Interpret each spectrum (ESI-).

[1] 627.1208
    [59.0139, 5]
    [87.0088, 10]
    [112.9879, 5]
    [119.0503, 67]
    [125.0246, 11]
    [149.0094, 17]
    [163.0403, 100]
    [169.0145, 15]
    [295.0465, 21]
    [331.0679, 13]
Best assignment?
Best formula C26H28O18 as [M-H]-; not identified further. Energy setting: 27.5.
Peak assignments: 59.0139 = C2H3O2-; 87.0088 = C3H3O3-; 112.9879 = C4HO4-; 119.0503 = C8H7O-; 125.0246 = C6H5O3-; 149.0094 = C4H5O6-; 163.0403 = C9H7O3-; 169.0145 = C7H5O5-; 295.0465 = C13H11O8-; 331.0679 = C13H15O10-

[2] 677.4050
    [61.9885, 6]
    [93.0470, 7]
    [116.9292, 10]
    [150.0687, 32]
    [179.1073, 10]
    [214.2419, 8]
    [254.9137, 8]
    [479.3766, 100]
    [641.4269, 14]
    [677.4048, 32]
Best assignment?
Not annotated. Energy setting: 27.5.

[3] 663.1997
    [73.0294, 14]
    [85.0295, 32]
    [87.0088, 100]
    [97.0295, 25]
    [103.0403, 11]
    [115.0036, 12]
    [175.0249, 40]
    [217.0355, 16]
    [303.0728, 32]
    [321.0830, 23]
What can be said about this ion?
Best ion formula, uncertain: C24H39O21-. Class: Organooxygen compounds. Energy setting: 27.5.
Peak assignments: 73.0294 = C3H5O2-; 85.0295 = C4H5O2-; 87.0088 = C3H3O3-; 97.0295 = C5H5O2-; 103.0403 = C4H7O3-; 115.0036 = C4H3O4-; 175.0249 = C6H7O6-; 217.0355 = C8H9O7-; 303.0728 = C12H15O9-; 321.0830 = C12H17O10-

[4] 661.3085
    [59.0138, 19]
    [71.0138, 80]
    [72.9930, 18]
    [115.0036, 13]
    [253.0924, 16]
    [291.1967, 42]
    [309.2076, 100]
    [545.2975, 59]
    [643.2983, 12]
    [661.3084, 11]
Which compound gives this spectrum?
C31H49O15-; most likely C31H50O15 as [M-H]-. No structure assigned. Energy setting: 27.5.
Peak assignments: 59.0138 = C2H3O2-; 71.0138 = C3H3O2-; 72.9930 = C2HO3-; 115.0036 = C4H3O4-; 253.0924 = C9H17O8-; 291.1967 = C18H27O3-; 309.2076 = C18H29O4-; 545.2975 = C27H45O11- loss of C4H4O4; 643.2983 = C31H47O14- loss of H2O; 661.3084 = C31H49O15- precursor

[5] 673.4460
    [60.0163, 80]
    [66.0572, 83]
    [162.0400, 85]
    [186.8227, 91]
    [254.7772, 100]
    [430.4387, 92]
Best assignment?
Unknown. Energy setting: 27.5.

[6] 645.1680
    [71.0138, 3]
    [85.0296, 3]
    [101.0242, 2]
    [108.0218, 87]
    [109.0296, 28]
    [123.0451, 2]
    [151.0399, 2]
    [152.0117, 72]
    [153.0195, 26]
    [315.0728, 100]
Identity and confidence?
Best ion formula, uncertain: C27H33O18-. Energy setting: 27.5.
Structure candidates for C26H32O16 [M+HCOO]-, most likely first: O=C(OCc1ccc(OC2OC(CO)C(O)C(O)C2O)c(O)c1)c1ccc(O)c(OC2OC(CO)C(O)C(O)C2O)c1, p=0.11; something else, p=0.89
Peak assignments: 108.0218 = C6H4O2-•; 109.0296 = C6H5O2-; 152.0117 = C7H4O4-•; 153.0195 = C7H5O4-; 315.0728 = C13H15O9-

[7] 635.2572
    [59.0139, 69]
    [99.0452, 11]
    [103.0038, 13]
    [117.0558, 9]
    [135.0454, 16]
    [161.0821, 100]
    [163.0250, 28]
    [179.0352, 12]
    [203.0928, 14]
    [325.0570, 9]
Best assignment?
Ion formula C28H43O16-; adduct and structure open. Energy setting: 27.5.
Peak assignments: 59.0139 = C2H3O2-; 99.0452 = C5H7O2-; 103.0038 = C3H3O4-; 117.0558 = C5H9O3-; 135.0454 = C8H7O2-; 161.0821 = C7H13O4-; 163.0250 = C5H7O6-; 179.0352 = C9H7O4-; 203.0928 = C9H15O5-; 325.0570 = C14H13O9-

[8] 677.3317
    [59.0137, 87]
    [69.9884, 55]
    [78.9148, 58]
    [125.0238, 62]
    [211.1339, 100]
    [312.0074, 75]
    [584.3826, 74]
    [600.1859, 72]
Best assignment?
Unassigned. Energy setting: 27.5.

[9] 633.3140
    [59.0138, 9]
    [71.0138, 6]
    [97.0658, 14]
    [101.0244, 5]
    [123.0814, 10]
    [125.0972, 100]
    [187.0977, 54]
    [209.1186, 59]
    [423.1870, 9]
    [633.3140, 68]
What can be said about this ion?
C30H49O14-; most likely C30H50O14 as [M-H]-. No structure assigned. Energy setting: 27.5.
Peak assignments: 59.0138 = C2H3O2-; 71.0138 = C3H3O2-; 97.0658 = C6H9O-; 101.0244 = C4H5O3-; 123.0814 = C8H11O-; 125.0972 = C8H13O-; 187.0977 = C9H15O4-; 209.1186 = C12H17O3-; 423.1870 = C18H31O11-; 633.3140 = C30H49O14- precursor

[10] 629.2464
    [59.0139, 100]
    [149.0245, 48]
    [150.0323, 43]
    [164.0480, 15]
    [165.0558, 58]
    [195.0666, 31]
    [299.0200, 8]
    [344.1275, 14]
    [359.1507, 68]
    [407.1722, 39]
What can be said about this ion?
C29H41O15-; most likely C27H38O13 as [M+CH3COO]-. No structure assigned. Class: Lignan glycosides. Energy setting: 27.5.
Structure candidates for C27H38O13 [M+CH3COO]-, most likely first: COc1cc(C(O)C(CO)Oc2c(OC)cc(CCCO)cc2OC)ccc1OC1OC(CO)C(O)C(O)C1O, p=0.49; something else, p=0.51
Peak assignments: 59.0139 = C2H3O2-; 149.0245 = C8H5O3-; 150.0323 = C8H6O3-•; 164.0480 = C9H8O3-•; 165.0558 = C9H9O3-; 195.0666 = C10H11O4-; 344.1275 = C19H20O6-•; 359.1507 = C20H23O6-; 407.1722 = C21H27O8-

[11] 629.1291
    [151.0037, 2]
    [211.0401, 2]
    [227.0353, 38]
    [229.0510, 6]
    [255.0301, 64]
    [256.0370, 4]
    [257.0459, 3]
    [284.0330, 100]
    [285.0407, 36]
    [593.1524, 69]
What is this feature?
Neutral formula C27H30O15 ([M+Cl]-); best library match kaempferol-3-O-rutinoside, SMILES CC1OC(OCC2OC(Oc3c(-c4ccc(O)cc4)oc4cc(O)cc(O)c4c3=O)C(O)C(O)C2O)C(O)C(O)C1O. Could also be Kaempferol-7-O-neohesperidoside (CC1OC(OC2C(Oc3c(-c4ccc(O)cc4)oc4cc(O)cc(O)c4c3=O)OC(CO)C(O)C2O)C(O)C(O)C1O). Compound class: Flavonoids. Energy setting: 27.5.
Peak assignments: 227.0353 = C13H7O4-; 229.0510 = C13H9O4-; 257.0459 = C14H9O5-; 284.0330 = C15H8O6-•; 285.0407 = C15H9O6-; 593.1524 = C27H29O15- loss of HCl

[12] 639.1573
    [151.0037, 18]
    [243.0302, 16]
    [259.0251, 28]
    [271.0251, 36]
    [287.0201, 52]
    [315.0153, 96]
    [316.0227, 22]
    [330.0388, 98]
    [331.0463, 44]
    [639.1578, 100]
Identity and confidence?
Level 3: related to the [M-H]- ion of Isorhamnetin 3-O-neohesperidoside, COc1cc(-c2oc3cc(O)cc(O)c3c(=O)c2OC2OC(CO)C(O)C(O)C2OC2OC(C)C(O)C(O)C2O)ccc1O, with +O (+15.9949 Da). 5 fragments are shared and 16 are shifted. That gives C28H32O17 ([M-H]-). Likely change: an extra oxygen (hydroxylated or oxidized form). The link is tentative. Energy setting: 27.5.
Peak assignments: 243.0302 = C13H7O5-; 259.0251 = C13H7O6-; 316.0227 = C15H8O8-•; 330.0388 = C16H10O8-•; 331.0463 = C16H11O8-; 639.1578 = C28H31O17- precursor

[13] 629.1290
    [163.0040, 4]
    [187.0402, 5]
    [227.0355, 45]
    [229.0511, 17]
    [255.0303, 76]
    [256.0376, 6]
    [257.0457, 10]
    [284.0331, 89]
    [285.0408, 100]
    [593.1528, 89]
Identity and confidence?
Level 2: kaempferol-3-O-rutinoside | C27H30O15 | [M+Cl]- | CC1OC(OCC2OC(Oc3c(-c4ccc(O)cc4)oc4cc(O)cc(O)c4c3=O)C(O)C(O)C2O)C(O)C(O)C1O No standard was run, so an isomer is possible. Class: Phenylpropanoids and polyketides > Flavonoids. Energy setting: 27.5.
Peak assignments: 187.0402 = C11H7O3-; 227.0355 = C13H7O4-; 229.0511 = C13H9O4-; 257.0457 = C14H9O5-; 284.0331 = C15H8O6-•; 285.0408 = C15H9O6-; 593.1528 = C27H29O15- loss of HCl

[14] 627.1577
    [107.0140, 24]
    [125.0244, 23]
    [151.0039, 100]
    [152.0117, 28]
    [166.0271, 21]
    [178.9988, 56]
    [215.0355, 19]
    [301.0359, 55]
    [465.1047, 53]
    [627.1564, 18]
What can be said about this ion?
C27H31O17-; most likely C27H32O17 as [M-H]-. No structure assigned. Class: Flavonoids. Energy setting: 27.5.
Peak assignments: 125.0244 = C6H5O3-; 152.0117 = C7H4O4-•; 166.0271 = C8H6O4-•; 215.0355 = C12H7O4-; 301.0359 = C15H9O7-; 465.1047 = C21H21O12- loss of C6H10O5; 627.1564 = C27H31O17- precursor

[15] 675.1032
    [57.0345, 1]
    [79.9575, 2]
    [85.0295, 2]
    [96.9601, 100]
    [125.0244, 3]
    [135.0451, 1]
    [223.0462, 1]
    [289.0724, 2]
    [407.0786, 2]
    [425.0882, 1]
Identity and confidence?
C30H27O16S-; most likely C30H28O16S as [M-H]-. No structure assigned. Energy setting: 27.5.
Peak assignments: 96.9601 = HO4S-

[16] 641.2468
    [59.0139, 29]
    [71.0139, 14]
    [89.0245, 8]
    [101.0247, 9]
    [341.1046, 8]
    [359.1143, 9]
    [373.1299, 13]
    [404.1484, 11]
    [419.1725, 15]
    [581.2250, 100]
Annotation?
C30H41O15- fits the precursor and fragments; [M+HCOO]- of C29H40O13. Structure not assigned. Energy setting: 27.5.
Peak assignments: 59.0139 = C2H3O2-; 71.0139 = C3H3O2-; 89.0245 = C3H5O3-; 101.0247 = C4H5O3-; 341.1046 = C19H17O6-; 359.1143 = C19H19O7-; 373.1299 = C20H21O7-; 404.1484 = C21H24O8-•; 419.1725 = C22H27O8-; 581.2250 = C28H37O13- loss of C2H4O2

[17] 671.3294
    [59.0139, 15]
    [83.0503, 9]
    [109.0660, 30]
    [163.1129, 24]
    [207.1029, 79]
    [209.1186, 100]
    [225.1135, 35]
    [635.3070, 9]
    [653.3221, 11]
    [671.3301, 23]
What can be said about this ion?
C33H51O14-; most likely C33H52O14 as [M-H]-. No structure assigned. Energy setting: 27.5.
Peak assignments: 59.0139 = C2H3O2-; 83.0503 = C5H7O-; 109.0660 = C7H9O-; 163.1129 = C11H15O-; 207.1029 = C12H15O3-; 209.1186 = C12H17O3-; 225.1135 = C12H17O4-; 635.3070 = C33H47O12- loss of 2 H2O; 671.3301 = C33H51O14- precursor

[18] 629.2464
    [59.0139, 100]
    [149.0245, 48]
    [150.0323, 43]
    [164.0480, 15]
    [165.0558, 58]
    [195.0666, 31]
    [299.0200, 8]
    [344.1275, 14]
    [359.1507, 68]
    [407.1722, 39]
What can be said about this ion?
C29H41O15-; most likely C27H38O13 as [M+CH3COO]-. No structure assigned. Class: Lignan glycosides. Energy setting: 27.5.
Structure candidates for C27H38O13 [M+CH3COO]-, most likely first: COc1cc(C(O)C(CO)Oc2c(OC)cc(CCCO)cc2OC)ccc1OC1OC(CO)C(O)C(O)C1O, p=0.49; something else, p=0.51
Peak assignments: 59.0139 = C2H3O2-; 149.0245 = C8H5O3-; 150.0323 = C8H6O3-•; 164.0480 = C9H8O3-•; 165.0558 = C9H9O3-; 195.0666 = C10H11O4-; 344.1275 = C19H20O6-•; 359.1507 = C20H23O6-; 407.1722 = C21H27O8-

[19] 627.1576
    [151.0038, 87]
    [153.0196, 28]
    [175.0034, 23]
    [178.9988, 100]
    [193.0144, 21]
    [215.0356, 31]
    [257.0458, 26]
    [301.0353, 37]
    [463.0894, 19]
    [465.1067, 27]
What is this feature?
C27H31O17-; most likely C27H32O17 as [M-H]-. No structure assigned. Class: Flavonoids. Energy setting: 27.5.
Peak assignments: 153.0196 = C7H5O4-; 193.0144 = C9H5O5-; 215.0356 = C12H7O4-; 257.0458 = C14H9O5-; 301.0353 = C15H9O7-; 463.0894 = C21H19O12- loss of C6H12O5

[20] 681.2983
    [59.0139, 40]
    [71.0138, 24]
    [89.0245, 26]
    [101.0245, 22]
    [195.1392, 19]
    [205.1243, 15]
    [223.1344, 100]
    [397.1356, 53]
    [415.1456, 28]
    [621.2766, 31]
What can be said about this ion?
Level 4: C30H49O17-. Energy setting: 27.5.
Peak assignments: 59.0139 = C2H3O2-; 71.0138 = C3H3O2-; 89.0245 = C3H5O3-; 101.0245 = C4H5O3-; 195.1392 = C12H19O2-; 205.1243 = C13H17O2-; 223.1344 = C13H19O3-; 397.1356 = C15H25O12-; 415.1456 = C15H27O13-; 621.2766 = C28H45O15- loss of C2H4O2

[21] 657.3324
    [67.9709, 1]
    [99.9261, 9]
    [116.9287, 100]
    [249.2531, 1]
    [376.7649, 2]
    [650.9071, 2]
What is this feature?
Unassigned. Energy setting: 27.5.

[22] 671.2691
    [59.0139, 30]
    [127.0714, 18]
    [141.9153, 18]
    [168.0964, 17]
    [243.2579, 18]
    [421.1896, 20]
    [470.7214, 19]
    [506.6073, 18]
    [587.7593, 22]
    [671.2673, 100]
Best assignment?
Unknown. Energy setting: 27.5.

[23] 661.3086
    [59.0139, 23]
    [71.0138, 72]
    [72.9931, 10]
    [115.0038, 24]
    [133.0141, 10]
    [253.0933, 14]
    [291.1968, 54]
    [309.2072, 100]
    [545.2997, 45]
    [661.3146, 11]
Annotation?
Ion formula C31H49O15-; adduct and structure open. Energy setting: 27.5.
Peak assignments: 59.0139 = C2H3O2-; 71.0138 = C3H3O2-; 72.9931 = C2HO3-; 115.0038 = C4H3O4-; 133.0141 = C4H5O5-; 253.0933 = C9H17O8-; 291.1968 = C18H27O3-; 309.2072 = C18H29O4-; 545.2997 = C27H45O11- loss of C4H4O4; 661.3146 = C31H49O15- precursor

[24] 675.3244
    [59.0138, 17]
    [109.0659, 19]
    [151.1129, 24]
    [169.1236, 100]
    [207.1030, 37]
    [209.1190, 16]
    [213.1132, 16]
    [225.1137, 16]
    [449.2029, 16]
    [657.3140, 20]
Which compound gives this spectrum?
C32H51O15-; most likely C32H52O15 as [M-H]-. No structure assigned. Energy setting: 27.5.
Peak assignments: 59.0138 = C2H3O2-; 109.0659 = C7H9O-; 151.1129 = C10H15O-; 169.1236 = C10H17O2-; 207.1030 = C12H15O3-; 209.1190 = C12H17O3-; 213.1132 = C11H17O4-; 225.1137 = C12H17O4-; 449.2029 = C20H33O11-; 657.3140 = C32H49O14- loss of H2O

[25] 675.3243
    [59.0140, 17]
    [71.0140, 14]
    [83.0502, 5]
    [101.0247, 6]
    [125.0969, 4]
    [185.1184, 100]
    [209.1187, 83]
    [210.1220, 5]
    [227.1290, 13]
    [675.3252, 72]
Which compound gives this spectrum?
C32H51O15-; most likely C32H52O15 as [M-H]-. No structure assigned. Energy setting: 27.5.
Peak assignments: 59.0140 = C2H3O2-; 71.0140 = C3H3O2-; 83.0502 = C5H7O-; 101.0247 = C4H5O3-; 125.0969 = C8H13O-; 185.1184 = C10H17O3-; 209.1187 = C12H17O3-; 227.1290 = C12H19O4-; 675.3252 = C32H51O15- precursor

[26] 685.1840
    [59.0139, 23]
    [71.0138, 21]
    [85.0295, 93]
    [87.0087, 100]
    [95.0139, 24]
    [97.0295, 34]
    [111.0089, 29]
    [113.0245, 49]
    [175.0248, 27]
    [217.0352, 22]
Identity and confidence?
C26H37O21-; most likely C26H38O21 as [M-H]-. No structure assigned. Class: Organooxygen compounds. Energy setting: 27.5.
Peak assignments: 59.0139 = C2H3O2-; 71.0138 = C3H3O2-; 85.0295 = C4H5O2-; 87.0087 = C3H3O3-; 95.0139 = C5H3O2-; 97.0295 = C5H5O2-; 111.0089 = C5H3O3-; 113.0245 = C5H5O3-; 175.0248 = C6H7O6-; 217.0352 = C8H9O7-

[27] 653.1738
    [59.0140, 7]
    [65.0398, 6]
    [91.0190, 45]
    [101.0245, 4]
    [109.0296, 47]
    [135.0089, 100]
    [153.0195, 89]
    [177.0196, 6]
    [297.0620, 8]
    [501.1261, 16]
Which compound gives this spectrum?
Ion formula C29H33O17-; adduct and structure open. Energy setting: 27.5.
Peak assignments: 59.0140 = C2H3O2-; 65.0398 = C5H5-; 101.0245 = C4H5O3-; 109.0296 = C6H5O2-; 153.0195 = C7H5O4-; 177.0196 = C9H5O4-; 297.0620 = C13H13O8-; 501.1261 = C21H25O14- loss of C8H8O3

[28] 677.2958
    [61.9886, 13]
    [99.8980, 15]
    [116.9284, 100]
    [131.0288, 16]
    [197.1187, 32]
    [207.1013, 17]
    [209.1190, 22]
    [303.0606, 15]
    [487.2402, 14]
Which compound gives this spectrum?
Not annotated. Energy setting: 27.5.

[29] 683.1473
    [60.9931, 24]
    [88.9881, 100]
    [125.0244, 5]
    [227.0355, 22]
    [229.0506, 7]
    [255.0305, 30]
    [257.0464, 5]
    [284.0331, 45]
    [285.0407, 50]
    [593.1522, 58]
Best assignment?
Best ion formula, uncertain: C29H31O19-. Energy setting: 27.5.
Peak assignments: 60.9931 = CHO3-; 88.9881 = C2HO4-; 125.0244 = C6H5O3-; 227.0355 = C13H7O4-; 229.0506 = C13H9O4-; 257.0464 = C14H9O5-; 284.0331 = C15H8O6-•; 285.0407 = C15H9O6-; 593.1522 = C27H29O15- loss of C2H2O4

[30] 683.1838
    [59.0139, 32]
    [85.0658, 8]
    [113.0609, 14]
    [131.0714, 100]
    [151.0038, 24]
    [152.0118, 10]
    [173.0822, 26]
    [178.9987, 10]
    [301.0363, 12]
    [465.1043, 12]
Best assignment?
C30H35O18-; most likely C29H34O16 as [M+HCOO]-. No structure assigned. Energy setting: 27.5.
Peak assignments: 59.0139 = C2H3O2-; 85.0658 = C5H9O-; 113.0609 = C6H9O2-; 131.0714 = C6H11O3-; 152.0118 = C7H4O4-•; 173.0822 = C8H13O4-; 301.0363 = C15H9O7-; 465.1043 = C21H21O12-

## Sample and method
Source given for the study: Cercis glabra
Instrument: Q Exactive
Dataset: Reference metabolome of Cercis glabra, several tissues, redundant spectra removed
